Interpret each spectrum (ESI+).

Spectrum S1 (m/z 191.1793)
over 40%: 95.0855 [C7H11+ (C7H12 lost)] 121.1012 [C9H13+ (C5H10 lost)] 135.1167 [C10H15+ (C4H8 lost)] 191.1793 [precursor]
10 to 40%: 69.0702 [C5H9+ (C9H14 lost)] 93.0700 [C7H9+ (C7H14 lost)] 107.0855 [C8H11+ (C6H12 lost)] 109.1011 [C8H13+ (C6H10 lost)] 148.1119 149.1323 [C11H17+ (C3H6 lost)]
up to 10%: 55.0547 [C4H7+ (C10H16 lost)] 57.0703 67.0546 79.0544 [C6H7+ (C8H16 lost)] 81.0701 [C6H9+ (C8H14 lost)] 83.0857 [C6H11+ (C8H12 lost)] 97.1013 [C7H13+ (C7H10 lost)] 111.1166 [C8H15+ (C6H8 lost)] 123.1167 [C9H15+ (C5H8 lost)]
Result: Ion formula C14H23+; adduct and structure open. Observed at 448 s.

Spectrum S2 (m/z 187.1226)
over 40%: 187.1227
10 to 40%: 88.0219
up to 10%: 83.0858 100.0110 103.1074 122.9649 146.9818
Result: No confident match or formula. Observed at 453 s.

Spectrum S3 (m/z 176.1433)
over 40%: 176.1432 [precursor]
10 to 40%: 134.0964 [C9H12N+ (C3H6 lost)]
up to 10%: 98.0196 121.1012 [C9H13+ (C3H5N lost)] 128.0890 135.0440
Result: Ion formula C12H18N+; adduct and structure open. Observed at 458 s.

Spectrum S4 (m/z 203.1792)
over 40%: 203.1795 [precursor]
10 to 40%: 95.0853 [C7H11+ (C8H12 lost)] 105.0699 [C8H9+ (C7H14 lost)] 109.1009 [C8H13+ (C7H10 lost)] 119.0857 [C9H11+ (C6H12 lost)] 133.1012 [C10H13+ (C5H10 lost)] 147.1167 [C11H15+ (C4H8 lost)] 161.1320 [C12H17+ (C3H6 lost)]
up to 10%: 55.0548 [C4H7+ (C11H16 lost)] 67.0065 67.0546 [C5H7+ (C10H16 lost)] 69.0702 [C5H9+ (C10H14 lost)] 81.0700 [C6H9+ (C9H14 lost)] 83.0857 [C6H11+ (C9H12 lost)] 91.0545 [C7H7+ (C8H16 lost)] 93.0700 [C7H9+ (C8H14 lost)] 107.0857 [C8H11+ (C7H12 lost)] 111.9683 112.9667 121.1011 [C9H13+ (C6H10 lost)] 123.1172 [C9H15+ (C6H8 lost)] 129.9786 130.9779 145.1014 [C11H13+ (C4H10 lost)] 160.1248 162.0828 173.9388 175.1483 [C13H19+ (C2H4 lost)]
Result: Ion formula C15H23+; adduct and structure open. Observed at 459 s.

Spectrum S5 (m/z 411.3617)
over 40%: 95.0854 [C7H11+] 163.1479 [C12H19+] 177.1636 [C13H21+] 203.1795 [C15H23+] 411.3628 [precursor]
10 to 40%: 81.0699 [C6H9+] 93.0699 [C7H9+] 107.0855 [C8H11+] 109.1010 [C8H13+] 121.1013 [C9H13+] 123.1164 [C9H15+] 133.1012 [C10H13+] 135.1167 [C10H15+] 149.1326 [C11H17+] 161.1324 [C12H17+] 175.1487 [C13H19+] 189.1637 [C14H21+] 191.1804
up to 10%: 57.0296 61.0716 104.9420 119.0858 [C9H11+] 179.1428 [C12H19O+] 213.9138 231.2117 377.0100 393.3502 [C29H45+ (H2O lost)]
Result: Ion formula C29H47O+; adduct and structure open. Likely class: Prenol lipids. Observed at 461 s.

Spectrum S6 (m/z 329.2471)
over 40%: 329.2469 [precursor]
10 to 40%: 81.0700 [C6H9+] 93.0697 [C7H9+] 95.0856 [C7H11+] 107.0855 [C8H11+] 121.1012 [C9H13+] 131.0854 [C10H11+ (C12H22O2 lost)] 133.1013 [C10H13+ (C12H20O2 lost)] 135.1165 [C10H15+ (C12H18O2 lost)] 161.1329 [C12H17+ (C10H16O2 lost)] 173.1326 [C13H17+ (C9H16O2 lost)] 175.1485 [C13H19+ (C9H14O2 lost)]
up to 10%: 67.0545 [C5H7+] 69.0704 [C5H9+] 79.0545 [C6H7+] 91.0541 [C7H7+] 103.0663 105.0698 [C8H9+] 109.1012 [C8H13+] 119.0857 [C9H11+] 145.1013 [C11H13+ (C11H20O2 lost)] 147.1171 [C11H15+ (C11H18O2 lost)] 149.1327 [C11H17+ (C11H16O2 lost)] 157.1002 [C12H13+ (C10H20O2 lost)] 159.1166 [C12H15+ (C10H18O2 lost)] 163.1485 [C12H19+ (C10H14O2 lost)] 187.1479 [C14H19+ (C8H14O2 lost)] 189.1634 [C14H21+ (C8H12O2 lost)] 193.1226 [C12H17O2+ (C10H16 lost)] 195.1144 201.1646 215.1791 [C16H23+ (C6H10O2 lost)] 245.1522 269.2258 [C20H29+ (C2H4O2 lost)] 293.2242 311.2359 [C22H31O+ (H2O lost)]
Result: Ion formula C22H33O2+; adduct and structure open. Observed at 464 s.

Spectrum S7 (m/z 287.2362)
over 40%: 269.2256 [C20H29+ (H2O lost)] 287.2369 [precursor]
10 to 40%: 105.0699 [C8H9+ (C12H22O lost)] 131.0860 [C10H11+ (C10H20O lost)] 171.1165 [C13H15+ (C7H16O lost)]
up to 10%: 57.0704 [C4H9+] 79.8930 117.0703 [C9H9+ (C11H22O lost)] 203.1803
Result: Ion formula C20H31O+; adduct and structure open. Observed at 470 s.

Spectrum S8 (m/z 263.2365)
over 40%: 81.0701 [C6H9+ (C12H22O lost)] 87.9771 95.0854 [C7H11+ (C11H20O lost)] 245.2262 [C18H29+ (H2O lost)] 263.2362 [precursor]
10 to 40%: 67.0545 [C5H7+ (C13H24O lost)] 93.0699 [C7H9+ (C11H22O lost)] 109.1013 [C8H13+ (C10H18O lost)] 119.0856 [C9H11+ (C9H20O lost)] 121.1011 [C9H13+ (C9H18O lost)] 123.1167 [C9H15+ (C9H16O lost)] 133.1005 [C10H13+ (C8H18O lost)] 135.1168 [C10H15+ (C8H16O lost)] 195.9706
up to 10%: 57.0703 [C4H9+] 69.0701 [C5H9+ (C13H22O lost)] 91.0544 [C7H7+ (C11H24O lost)] 92.9641 105.0702 [C8H9+ (C10H22O lost)] 107.0852 [C8H11+ (C10H20O lost)] 109.0939 147.1169 [C11H15+ (C7H16O lost)] 162.8804 163.1479 [C12H19+ (C6H12O lost)] 165.1637 [C12H21+ (C6H10O lost)] 175.1482 [C13H19+ (C5H12O lost)] 189.1637 [C14H21+ (C4H10O lost)] 261.7116
Result: Ion formula C18H31O+; adduct and structure open. Observed at 472 s.

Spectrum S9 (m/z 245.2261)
over 40%: 245.2264 [precursor]
10 to 40%: 81.0700 [C6H9+ (C12H20 lost)] 95.0854 [C7H11+ (C11H18 lost)] 105.0699 [C8H9+ (C10H20 lost)] 109.1011 [C8H13+ (C10H16 lost)] 119.0853 [C9H11+ (C9H18 lost)] 121.1011 [C9H13+ (C9H16 lost)] 133.1010 [C10H13+ (C8H16 lost)] 147.1168 [C11H15+ (C7H14 lost)] 161.1317 [C12H17+ (C6H12 lost)] 175.1477 [C13H19+ (C5H10 lost)] 189.1639 [C14H21+ (C4H8 lost)]
up to 10%: 55.0548 [C4H7+ (C14H22 lost)] 57.0704 [C4H9+ (C14H20 lost)] 67.0548 [C5H7+ (C13H22 lost)] 86.8826 91.0544 [C7H7+ (C11H22 lost)] 93.0701 [C7H9+ (C11H20 lost)] 107.0854 [C8H11+ (C10H18 lost)] 134.1051 135.1165 [C10H15+ (C8H14 lost)] 149.1322 [C11H17+ (C7H12 lost)] 163.1474 [C12H19+ (C6H10 lost)] 203.1792 [C15H23+ (C3H6 lost)]
Result: Ion formula C18H29+; adduct and structure open. Observed at 472 s.
Candidates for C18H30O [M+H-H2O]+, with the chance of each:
octadeca-7,9,12,15-tetraen-6-ol, CCC=CCC=CCC=CC=CC(O)CCCCC: 37%
octadeca-3,6,10,12-tetraen-9-ol, CCC=CCC=CCC(O)C=CC=CCCCCC: 6%
octadeca-4,6,9,12-tetraen-3-ol, CCCCCC=CCC=CCC=CC=CC(O)CC: 4%
other: 53%

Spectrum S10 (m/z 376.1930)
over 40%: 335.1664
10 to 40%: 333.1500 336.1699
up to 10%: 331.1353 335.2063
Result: Unassigned. Observed at 473 s.

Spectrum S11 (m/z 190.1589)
over 40%: 148.1121 [C10H14N+ (C3H6 lost)] 190.1588 [precursor]
10 to 40%: 149.0235
up to 10%: 56.8923 72.0229 95.0855 [C7H11+ (C6H9N lost)] 102.0596 107.0859 [C8H11+ (C5H9N lost)] 134.0966 [C9H12N+ (C4H8 lost)] 148.0871 149.1205 174.1279 [C12H16N+ (CH4 lost)]
Result: Ion formula C13H20N+; adduct and structure open. Observed at 475 s.
Candidates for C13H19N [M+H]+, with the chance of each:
3,3-dimethyl-6-propan-2-yl-1,2-dihydroindole, CC(C)c1ccc2c(c1)NCC2(C)C: 4%
2-methyl-8-propan-2-yl-1,2,3,4-tetrahydroquinoline, CC1CCc2cccc(C(C)C)c2N1: 4%
3,3-dimethyl-7-propan-2-yl-1,2-dihydroindole, CC(C)c1cccc2c1NCC2(C)C: 4%
other: 88%

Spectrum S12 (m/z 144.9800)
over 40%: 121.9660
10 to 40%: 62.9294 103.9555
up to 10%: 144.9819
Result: Not annotated. Observed at 521 s.

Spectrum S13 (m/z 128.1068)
over 40%: 128.1069 [precursor]
10 to 40%: 69.0702 [C5H9+ (C2H5NO lost)] 70.0654 [C4H8N+ (C3H6O lost)] 88.0759 [C4H10NO+ (C3H4 lost)]
up to 10%: 55.0547 [C4H7+ (C3H7NO lost)] 58.0654 [C3H8N+ (C4H6O lost)] 59.0608 59.9307 66.0585 69.0337 [C4H5O+ (C3H9N lost)] 69.9922 83.8950 85.0398 85.0760 87.0191 104.9515 107.0733 108.0796 114.9699 118.9675
Result: Ion formula C7H14NO+; adduct and structure open. Observed at 539 s.
Candidates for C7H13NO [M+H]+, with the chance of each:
1-acetylpiperidine, CC(=O)N1CCCCC1: 13%
other: 87%

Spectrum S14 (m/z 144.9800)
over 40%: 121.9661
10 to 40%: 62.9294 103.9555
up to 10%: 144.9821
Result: Not annotated. Observed at 553 s.

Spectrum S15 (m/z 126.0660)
over 40%: 126.0661 [precursor]
10 to 40%: 84.0444 [C4H6NO+ (CH2N2 lost)]
up to 10%: 57.9353 59.0606 [C2H7N2+ (C3HNO lost)] 66.0616 69.9941 84.0556 [C3H6N3+ (C2H2O lost)] 84.9456 86.0601 102.9563 108.0563 [C5H6N3+ (H2O lost)] 116.9721 117.0761
Result: C5H8N3O+; most likely C5H7N3O as [M+H]+. No structure assigned. Observed at 566 s.
Candidates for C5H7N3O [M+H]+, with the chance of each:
2-amino-4-hydroxy-6-methylpyrimidine, Cc1cc(O)nc(N)n1: 48%
other: 52%

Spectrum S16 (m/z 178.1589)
over 40%: 178.1588 [precursor]
up to 10%: 80.9789 88.0213 122.0963 [C8H12N+ (C4H8 lost)] 134.0963 [C9H12N+ (C3H8 lost)] 155.9750
Result: C12H20N+; most likely C12H19N as [M+H]+. No structure assigned. Observed at 570 s.
Candidates, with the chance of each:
triethyl(phenyl)azanium, CC[N+](CC)(CC)c1ccccc1 as [M]+: 12%
N-ethyl-1-(6-ethylcyclohexa-1,3-dien-1-yl)ethanimine, CCN=C(C)C1=CC=CCC1CC as [M+H]+: 3%
1,2-diethyl-4,5,6,7-tetrahydroindole, CCc1cc2c(n1CC)CCCC2 as [M+H]+: 3%
other: 82%

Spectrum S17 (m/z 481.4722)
over 40%: 226.2168 [C14H28NO+] 282.2789 [C18H36NO+ (C12H25NO lost)]
10 to 40%: 225.2330 [C14H29N2+] 243.2432 [C14H31N2O+] 281.2950 [C18H37N2+] 299.3059 [C18H39N2O+ (C12H22O lost)]
up to 10%: 79.8784 198.1841 208.8280 215.2516 226.2377 227.2194 283.2825 391.0687
Result: C30H61N2O2+; most likely C30H60N2O2 as [M+H]+. No structure assigned. Observed at 585 s.
Candidates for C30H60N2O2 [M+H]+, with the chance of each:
CCCCCCCCCCCCCCCC(=O)NCCNC(=O)CCCCCCCCCCC (in silico): 18%
other: 82%

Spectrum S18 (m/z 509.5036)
over 40%: 254.2477 [C16H32NO+] 282.2784 [C18H36NO+]
10 to 40%: 226.2177 253.2641 [C16H33N2+] 281.2954 [C18H37N2+] 299.3070
up to 10%: 53.0790 75.9157 172.7852 245.7895 271.2753
Result: C32H65N2O2+; most likely C32H64N2O2 as [M+H]+. No structure assigned. Likely class: Fatty Acyls. Observed at 624 s.
Candidates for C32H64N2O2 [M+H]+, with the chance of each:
N-[2-(tetradecanoylamino)ethyl]hexadecanamide, CCCCCCCCCCCCCCCC(=O)NCCNC(=O)CCCCCCCCCCCCC: 50%
other: 50%

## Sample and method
Organism or sample type: Rattus
Mass spectrometer: Q Exactive
Preparation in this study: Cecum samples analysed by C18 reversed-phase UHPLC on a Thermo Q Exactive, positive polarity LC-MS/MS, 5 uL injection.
Material: cecum
Method: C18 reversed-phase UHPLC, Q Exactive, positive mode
Title: SEED - Rat Cecum
MassIVE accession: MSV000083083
